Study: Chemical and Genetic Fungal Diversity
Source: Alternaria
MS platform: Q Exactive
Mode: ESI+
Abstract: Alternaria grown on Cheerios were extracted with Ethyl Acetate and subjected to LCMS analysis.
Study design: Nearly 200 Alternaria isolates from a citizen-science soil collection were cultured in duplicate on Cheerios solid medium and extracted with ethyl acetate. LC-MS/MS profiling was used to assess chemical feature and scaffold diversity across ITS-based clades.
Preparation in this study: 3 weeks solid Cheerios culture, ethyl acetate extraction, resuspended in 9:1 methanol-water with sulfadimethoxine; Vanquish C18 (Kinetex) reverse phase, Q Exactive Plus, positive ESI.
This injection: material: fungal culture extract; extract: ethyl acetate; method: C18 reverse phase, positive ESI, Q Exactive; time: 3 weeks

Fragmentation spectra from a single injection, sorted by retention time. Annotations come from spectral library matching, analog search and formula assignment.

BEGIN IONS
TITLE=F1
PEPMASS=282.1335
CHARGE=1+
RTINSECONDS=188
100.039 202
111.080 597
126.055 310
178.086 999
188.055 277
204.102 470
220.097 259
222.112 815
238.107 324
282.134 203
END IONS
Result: Likely formula C14H19NO5 ([M+H]+, ion C14H20NO5+). Estimated probability 0.94.
Annotated peaks: 100.039: C4H6NO2+ | 111.080: C7H11O+ | 126.055: C6H8NO2+ | 178.086: C10H12NO2+ | 188.055: C7H10NO5+ (C7H10 lost) | 204.102: C12H14NO2+ (C2H6O3 lost) | 220.097: C12H14NO3+ (C2H6O2 lost) | 222.112: C12H16NO3+ (C2H4O2 lost) | 238.107: C12H16NO4+ (C2H4O lost) | 282.134: C14H20NO5+ (precursor)

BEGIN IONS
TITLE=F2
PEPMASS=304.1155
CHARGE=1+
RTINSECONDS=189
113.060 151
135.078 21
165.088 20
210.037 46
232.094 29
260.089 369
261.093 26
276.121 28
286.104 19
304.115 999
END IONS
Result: Likely formula C14H19NO5 ([M+Na]+, ion C14H19NNaO5+). Estimated probability 0.94.
Annotated peaks: 113.060: C6H9O2+ | 135.078: C7H12NaO+ | 165.088: C8H14NaO2+ | 210.037: C7H9NNaO5+ (C7H10 lost) | 232.094: C11H15NNaO3+ (C3H4O2 lost) | 260.089: C12H15NNaO4+ (C2H4O lost) | 276.121: C13H19NNaO4+ (CO lost) | 304.115: C14H19NNaO5+ (precursor)

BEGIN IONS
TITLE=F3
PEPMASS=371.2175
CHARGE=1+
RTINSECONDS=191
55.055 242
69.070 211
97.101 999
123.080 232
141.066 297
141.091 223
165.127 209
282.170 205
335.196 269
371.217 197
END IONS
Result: Tentative composition C18H31N2O6+. Another ion of the same compound would help confirm this. Estimated probability 0.89.
Annotated peaks: 55.055: C4H7+ | 69.070: C5H9+ | 97.101: C7H13+ | 123.080: C8H11O+ | 141.066: C6H9N2O2+ | 141.091: C8H13O2+ | 165.127: C11H17O+ | 282.170: C15H24NO4+ (C3H7NO2 lost) | 335.196: C18H27N2O4+ (2 H2O lost) | 371.217: C18H31N2O6+ (precursor)

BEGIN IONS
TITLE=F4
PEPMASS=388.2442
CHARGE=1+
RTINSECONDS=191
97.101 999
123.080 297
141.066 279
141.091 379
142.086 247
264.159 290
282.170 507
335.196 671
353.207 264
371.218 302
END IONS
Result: Likely formula C18H30N2O6 ([M+NH4]+, ion C18H34N3O6+). Estimated probability 0.80.
Annotated peaks: 97.101: C7H13+ | 123.080: C8H11O+ | 141.066: C6H9N2O2+ | 141.091: C8H13O2+ | 142.086: C7H12NO2+ | 264.159: C15H22NO3+ | 282.170: C15H24NO4+ | 335.196: C18H27N2O4+ (2 H2O + NH3 lost) | 353.207: C18H29N2O5+ (H2O + NH3 lost) | 371.218: C18H31N2O6+ (NH3 lost)

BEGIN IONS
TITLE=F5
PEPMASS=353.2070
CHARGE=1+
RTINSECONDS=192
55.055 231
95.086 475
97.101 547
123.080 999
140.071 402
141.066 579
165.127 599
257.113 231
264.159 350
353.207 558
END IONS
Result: The ion is C18H29N2O5+. Estimated probability 0.93.
Annotated peaks: 55.055: C4H7+ | 95.086: C7H11+ | 97.101: C7H13+ | 123.080: C8H11O+ | 140.071: C7H10NO2+ | 141.066: C6H9N2O2+ | 165.127: C11H17O+ | 257.113: C11H17N2O5+ (C7H12 lost) | 264.159: C15H22NO3+ (C3H7NO2 lost) | 353.207: C18H29N2O5+ (precursor)

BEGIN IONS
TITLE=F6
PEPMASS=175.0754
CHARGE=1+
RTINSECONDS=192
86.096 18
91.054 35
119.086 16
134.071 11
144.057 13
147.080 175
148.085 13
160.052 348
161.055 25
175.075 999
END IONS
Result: The ion is C11H11O2+. Estimated probability 1.00.
Annotated peaks: 91.054: C7H7+ (C4H4O2 lost) | 119.086: C9H11+ (C2O2 lost) | 147.080: C10H11O+ (CO lost) | 160.052: C10H8O2+• | 175.075: C11H11O2+ (precursor)

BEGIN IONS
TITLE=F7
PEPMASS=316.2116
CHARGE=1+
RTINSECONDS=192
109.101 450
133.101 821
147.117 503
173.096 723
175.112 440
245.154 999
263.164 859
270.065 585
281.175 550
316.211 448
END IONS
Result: The ion is C16H30NO5+. Estimated probability 0.98.
Annotated peaks: 109.101: C8H13+ | 133.101: C10H13+ | 147.117: C11H15+ | 173.096: C12H13O+ | 245.154: C16H21O2+ (H9NO3 lost) | 263.164: C16H23O3+ (2 H2O + NH3 lost) | 281.175: C16H25O4+ (H2O + NH3 lost) | 316.211: C16H30NO5+ (precursor)

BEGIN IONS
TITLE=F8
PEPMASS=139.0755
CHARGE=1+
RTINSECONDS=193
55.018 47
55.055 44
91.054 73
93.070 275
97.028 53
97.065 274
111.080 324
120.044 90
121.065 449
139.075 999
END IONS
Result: The ion is C8H11O2+. Estimated probability 1.00.
Annotated peaks: 55.018: C3H3O+ (C5H8O lost) | 55.055: C4H7+ (C4H4O2 lost) | 91.054: C7H7+ (CH4O2 lost) | 93.070: C7H9+ (CH2O2 lost) | 97.028: C5H5O2+ (C3H6 lost) | 97.065: C6H9O+ (C2H2O lost) | 111.080: C7H11O+ (CO lost) | 121.065: C8H9O+ (H2O lost) | 139.075: C8H11O2+ (precursor)

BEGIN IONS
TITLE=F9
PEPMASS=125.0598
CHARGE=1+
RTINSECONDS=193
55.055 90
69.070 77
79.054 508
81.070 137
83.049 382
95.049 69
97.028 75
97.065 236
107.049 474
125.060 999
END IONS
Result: The ion is C7H9O2+. Estimated probability 1.00.
Annotated peaks: 55.055: C4H7+ (C3H2O2 lost) | 69.070: C5H9+ (C2O2 lost) | 79.054: C6H7+ (CH2O2 lost) | 81.070: C6H9+ (CO2 lost) | 83.049: C5H7O+ (C2H2O lost) | 95.049: C6H7O+ (CH2O lost) | 97.028: C5H5O2+ (C2H4 lost) | 97.065: C6H9O+ (CO lost) | 107.049: C7H7O+ (H2O lost) | 125.060: C7H9O2+ (precursor)

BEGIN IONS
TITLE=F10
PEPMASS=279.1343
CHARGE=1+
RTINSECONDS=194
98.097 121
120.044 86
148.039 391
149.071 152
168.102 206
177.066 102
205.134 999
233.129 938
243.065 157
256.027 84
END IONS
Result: Tentative composition C14H19N2O4+. Estimated probability 0.69.
Annotated peaks: 98.097: C6H12N+ | 120.044: C7H6NO+ | 148.039: C8H6NO2+ | 149.071: C8H9N2O+ | 168.102: C9H14NO2+ | 177.066: C9H9N2O2+ | 205.134: C12H17N2O+ (C2H2O3 lost) | 233.129: C13H17N2O2+ (CH2O2 lost)

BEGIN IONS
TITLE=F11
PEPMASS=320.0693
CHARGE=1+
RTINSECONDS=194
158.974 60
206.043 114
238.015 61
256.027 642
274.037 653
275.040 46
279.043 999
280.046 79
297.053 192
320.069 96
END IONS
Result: Unassigned.

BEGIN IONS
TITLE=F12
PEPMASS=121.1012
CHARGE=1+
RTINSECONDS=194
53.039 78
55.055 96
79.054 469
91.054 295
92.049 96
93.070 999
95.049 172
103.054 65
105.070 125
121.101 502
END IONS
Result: The ion is C9H13+. Estimated probability 1.00.
Annotated peaks: 53.039: C4H5+ (C5H8 lost) | 55.055: C4H7+ (C5H6 lost) | 79.054: C6H7+ (C3H6 lost) | 91.054: C7H7+ (C2H6 lost) | 93.070: C7H9+ (C2H4 lost) | 105.070: C8H9+ (CH4 lost) | 121.101: C9H13+ (precursor)

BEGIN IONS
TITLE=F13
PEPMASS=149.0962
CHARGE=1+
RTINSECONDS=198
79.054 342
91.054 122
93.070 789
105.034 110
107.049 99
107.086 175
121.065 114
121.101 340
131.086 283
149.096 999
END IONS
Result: The ion is C10H13O+. Estimated probability 1.00.
Annotated peaks: 79.054: C6H7+ (C4H6O lost) | 91.054: C7H7+ (C3H6O lost) | 93.070: C7H9+ (C3H4O lost) | 105.034: C7H5O+ (C3H8 lost) | 107.049: C7H7O+ (C3H6 lost) | 107.086: C8H11+ (C2H2O lost) | 121.065: C8H9O+ (C2H4 lost) | 121.101: C9H13+ (CO lost) | 131.086: C10H11+ (H2O lost) | 149.096: C10H13O+ (precursor)

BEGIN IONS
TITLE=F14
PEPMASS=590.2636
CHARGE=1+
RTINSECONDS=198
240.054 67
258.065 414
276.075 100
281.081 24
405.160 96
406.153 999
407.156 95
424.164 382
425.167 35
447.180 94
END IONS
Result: No annotation.

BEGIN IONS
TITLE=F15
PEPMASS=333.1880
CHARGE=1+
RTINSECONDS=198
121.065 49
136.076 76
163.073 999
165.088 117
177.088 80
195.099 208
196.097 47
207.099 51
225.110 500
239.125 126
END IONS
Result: Likely formula C12H24N6O5 ([M+H]+, ion C12H25N6O5+). Estimated probability 0.98.
Annotated peaks: 121.065: C8H9O+ | 136.076: C8H10NO+ | 163.073: C6H7N6+ | 165.088: C6H9N6+ | 177.088: C7H9N6+ | 239.125: C9H15N6O2+ (C3H10O3 lost)
Structure candidates for C12H24N6O5 [M+H]+, most likely first: COCN(COC)c1nc(NCO)nc(N(COC)COC)n1 (47%) | COCNc1nc(N(CO)COC)nc(N(COC)COC)n1 (30%) | not listed (23%)

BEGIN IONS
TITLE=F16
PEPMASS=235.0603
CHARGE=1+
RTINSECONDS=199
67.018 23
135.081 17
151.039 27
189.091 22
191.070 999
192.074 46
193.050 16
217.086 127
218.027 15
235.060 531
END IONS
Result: Likely formula C12H10O5 ([M+H]+, ion C12H11O5+). Estimated probability 0.98.
Annotated peaks: 191.070: C11H11O3+ (CO2 lost) | 235.060: C12H11O5+ (precursor)
Structure candidates for C12H10O5 [M+H]+, most likely first: COc1ccc2c(CC(=O)O)cc(=O)oc2c1 (24%) | Cc1cc(O)cc2oc(CC(=O)O)cc(=O)c12 (in silico) (4%) | 2-(7-hydroxy-8-methyl-2-oxochromen-4-yl)acetic acid, Cc1c(O)ccc2c(CC(=O)O)cc(=O)oc12 (3%) | not listed (69%)

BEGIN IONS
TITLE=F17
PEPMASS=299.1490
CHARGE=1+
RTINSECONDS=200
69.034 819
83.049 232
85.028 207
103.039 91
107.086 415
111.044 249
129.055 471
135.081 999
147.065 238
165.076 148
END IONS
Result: Likely formula C15H22O6 ([M+H]+, ion C15H23O6+). Estimated probability 0.98.
Annotated peaks: 69.034: C4H5O+ | 83.049: C5H7O+ | 85.028: C4H5O2+ | 103.039: C4H7O3+ | 107.086: C8H11+ | 111.044: C6H7O2+ | 129.055: C6H9O3+ | 135.081: C9H11O+ | 147.065: C6H11O4+ | 165.076: C6H13O5+
Structure candidates for C15H22O6 [M+H]+, most likely first: Cc1ccc(C2OCC(O)C(C(O)C(O)CO)O2)cc1C (14%) | Cc1ccc(C2OC(CO)C(O)C(C(O)CO)O2)cc1C (11%) | Cc1ccc(C2OCC(O)C(C(O)C(O)CO)O2)c(C)c1 (5%) | not listed (70%)

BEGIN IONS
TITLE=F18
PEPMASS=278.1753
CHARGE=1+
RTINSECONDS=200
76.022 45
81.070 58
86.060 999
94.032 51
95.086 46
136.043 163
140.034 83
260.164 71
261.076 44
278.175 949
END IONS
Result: The ion is C16H24NO3+. Estimated probability 0.96.
Annotated peaks: 81.070: C6H9+ | 86.060: C4H8NO+ | 95.086: C7H11+ | 140.034: C6H6NO3+ | 260.164: C16H22NO2+ (H2O lost) | 278.175: C16H24NO3+ (precursor)

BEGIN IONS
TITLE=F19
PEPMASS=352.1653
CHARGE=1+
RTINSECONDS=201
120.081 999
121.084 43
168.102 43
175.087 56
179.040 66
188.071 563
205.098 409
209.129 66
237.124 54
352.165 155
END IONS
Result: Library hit: H-phe-trp-oh; C20H21N3O3; [M+H]+; c1cccc(CC(N)C(=O)NC(Cc2c[nH]c3ccccc23)C(=O)O)c1. Stereochemistry is not determined. Class: Organic acids and derivatives > Carboxylic acids and derivatives.
Annotated peaks: 120.081: C8H10N+ phenylalanine immonium | 175.087: C10H11N2O+ | 188.071: C11H10NO2+ | 205.098: C11H13N2O2+ | 352.165: C20H22N3O3+ (precursor)

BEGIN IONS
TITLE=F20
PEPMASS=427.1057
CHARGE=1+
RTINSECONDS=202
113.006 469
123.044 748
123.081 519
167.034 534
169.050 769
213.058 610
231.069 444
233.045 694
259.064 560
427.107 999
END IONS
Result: The ion is C19H23O9S+. Estimated probability 0.99.
Annotated peaks: 113.006: C5H5OS+ | 123.044: C7H7O2+ | 123.081: C8H11O+ | 167.034: C8H7O4+ | 169.050: C8H9O4+ | 213.058: C10H13O3S+ | 231.069: C10H15O4S+ | 233.045: C12H9O5+ | 259.064: C11H15O5S+ | 427.107: C19H23O9S+ (precursor)

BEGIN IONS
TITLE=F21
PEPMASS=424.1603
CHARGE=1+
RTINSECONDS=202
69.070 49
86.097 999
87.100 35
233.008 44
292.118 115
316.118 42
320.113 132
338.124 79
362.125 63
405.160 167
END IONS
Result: Likely formula C20H25NO9 ([M+H]+, ion C20H26NO9+). Estimated probability 0.95.
Annotated peaks: 69.070: C5H9+ | 86.097: C5H12N+ | 292.118: C15H18NO5+ | 316.118: C17H18NO5+ | 320.113: C16H18NO6+ | 338.124: C16H20NO7+ (C4H6O2 lost) | 362.125: C18H20NO7+ (C2H6O2 lost)

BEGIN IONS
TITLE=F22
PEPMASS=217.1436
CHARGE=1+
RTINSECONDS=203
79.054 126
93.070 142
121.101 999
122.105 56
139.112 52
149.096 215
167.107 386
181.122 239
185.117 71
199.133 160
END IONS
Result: Likely formula C11H20O4 ([M+H]+, ion C11H21O4+). Estimated probability 0.98.
Annotated peaks: 79.054: C6H7+ | 93.070: C7H9+ | 121.101: C9H13+ (C2H8O4 lost) | 139.112: C9H15O+ (C2H6O3 lost) | 149.096: C10H13O+ (CH8O3 lost) | 167.107: C10H15O2+ (CH6O2 lost) | 181.122: C11H17O2+ (2 H2O lost) | 185.117: C10H17O3+ (CH4O lost) | 199.133: C11H19O3+ (H2O lost)

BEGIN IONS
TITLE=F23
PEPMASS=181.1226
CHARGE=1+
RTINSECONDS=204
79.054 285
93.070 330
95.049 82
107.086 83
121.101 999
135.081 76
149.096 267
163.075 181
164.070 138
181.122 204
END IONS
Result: The ion is C11H17O2+. Estimated probability 1.00. May be an in-source fragment of F22.
Annotated peaks: 79.054: C6H7+ | 93.070: C7H9+ (C4H8O2 lost) | 95.049: C6H7O+ (C5H10O lost) | 107.086: C8H11+ (C3H6O2 lost) | 121.101: C9H13+ (C2H4O2 lost) | 135.081: C9H11O+ (C2H6O lost) | 149.096: C10H13O+ (CH4O lost) | 181.122: C11H17O2+ (precursor)

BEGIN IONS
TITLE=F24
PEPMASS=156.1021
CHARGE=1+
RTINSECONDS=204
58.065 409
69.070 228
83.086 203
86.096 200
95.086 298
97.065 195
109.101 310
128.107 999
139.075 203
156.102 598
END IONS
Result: The ion is C8H14NO2+. Estimated probability 1.00.
Annotated peaks: 69.070: C5H9+ (C3H5NO2 lost) | 83.086: C6H11+ (C2H3NO2 lost) | 95.086: C7H11+ (CH3NO2 lost) | 97.065: C6H9O+ (C2H5NO lost) | 139.075: C8H11O2+ (NH3 lost) | 156.102: C8H14NO2+ (precursor)

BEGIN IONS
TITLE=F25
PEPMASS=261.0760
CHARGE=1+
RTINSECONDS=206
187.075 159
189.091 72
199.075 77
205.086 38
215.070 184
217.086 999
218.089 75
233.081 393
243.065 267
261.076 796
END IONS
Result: The ion is C14H13O5+. May be an in-source fragment. Estimated probability 1.00.
Annotated peaks: 187.075: C12H11O2+ (C2H2O3 lost) | 189.091: C12H13O2+ (C2O3 lost) | 199.075: C13H11O2+ (CH2O3 lost) | 215.070: C13H11O3+ (CH2O2 lost) | 217.086: C13H13O3+ (CO2 lost) | 233.081: C13H13O4+ (CO lost) | 243.065: C14H11O4+ (H2O lost) | 261.076: C14H13O5+ (precursor)

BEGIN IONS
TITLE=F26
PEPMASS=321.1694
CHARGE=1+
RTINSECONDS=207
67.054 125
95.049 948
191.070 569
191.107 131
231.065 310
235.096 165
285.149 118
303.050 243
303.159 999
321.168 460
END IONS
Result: Likely formula C18H24O5 ([M+H]+, ion C18H25O5+). Estimated probability 0.90.
Annotated peaks: 67.054: C5H7+ | 95.049: C6H7O+ | 191.070: C11H11O3+ | 191.107: C12H15O2+ | 235.096: C13H15O4+ (C5H10O lost) | 285.149: C18H21O3+ (2 H2O lost) | 303.159: C18H23O4+ (H2O lost) | 321.168: C18H25O5+ (precursor)

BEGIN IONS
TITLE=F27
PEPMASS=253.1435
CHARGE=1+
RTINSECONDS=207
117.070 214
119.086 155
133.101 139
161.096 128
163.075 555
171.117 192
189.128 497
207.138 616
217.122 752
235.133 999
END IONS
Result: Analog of 9a-hydroxy-3,4a,5-trimethyl-5,6,7,8,8a,9-hexahydro-4H-benzo[f][1]benzofuran-2-one (CC1=C2CC3(C)C(C)CCCC3CC2(O)OC1=O); mass difference +1.9793, +O -CH2. Formula C14H20O4, [M+H]+. The link is tentative.
Annotated peaks: 117.070: C9H9+ | 119.086: C9H11+ | 133.101: C10H13+ | 161.096: C11H13O+ (C3H8O3 lost) | 163.075: C10H11O2+ (C4H10O2 lost) | 189.128: C13H17O+ (CH2O2 + H2O lost) | 207.138: C13H19O2+ (CH2O2 lost) | 217.122: C14H17O2+ (2 H2O lost) | 235.133: C14H19O3+ (H2O lost)

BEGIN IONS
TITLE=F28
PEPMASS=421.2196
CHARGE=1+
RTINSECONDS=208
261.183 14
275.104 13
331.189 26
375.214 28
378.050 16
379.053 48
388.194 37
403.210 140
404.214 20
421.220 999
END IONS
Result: Likely formula C21H34O7 ([M+Na]+, ion C21H34NaO7+). Estimated probability 0.94.
Annotated peaks: 261.183: C15H26NaO2+ | 331.189: C18H28NaO4+ (C3H6O3 lost) | 375.214: C20H32NaO5+ (CH2O2 lost) | 403.210: C21H32NaO6+ (H2O lost) | 421.220: C21H34NaO7+ (precursor)

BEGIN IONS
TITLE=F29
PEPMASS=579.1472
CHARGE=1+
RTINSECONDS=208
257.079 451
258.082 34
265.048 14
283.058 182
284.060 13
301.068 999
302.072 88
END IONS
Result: The ion is C28H28NaO12+. Estimated probability 0.97.
Annotated peaks: 257.079: C13H14NaO4+ | 283.058: C14H12NaO5+ | 301.068: C14H14NaO6+

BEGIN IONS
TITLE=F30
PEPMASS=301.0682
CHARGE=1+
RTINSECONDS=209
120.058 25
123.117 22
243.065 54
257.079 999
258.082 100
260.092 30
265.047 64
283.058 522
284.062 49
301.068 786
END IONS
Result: Likely formula C14H14O6 ([M+Na]+, ion C14H14NaO6+). Estimated probability 0.97.
Annotated peaks: 243.065: C14H11O4+ (H3NaO2 lost) | 257.079: C13H14NaO4+ (CO2 lost) | 283.058: C14H12NaO5+ (H2O lost) | 301.068: C14H14NaO6+ (precursor)
Structure candidates for C14H14O6 [M+Na]+, most likely first: Alternarienonic acid, COc1cc(O)c(C(=O)O)c(C2=C(C)CC(O)C2=O)c1 (12%) | COc1cc(O)c2c(c1)C(C(=O)O)=C(C)CC(O)C2=O (3%) | not listed (85%)
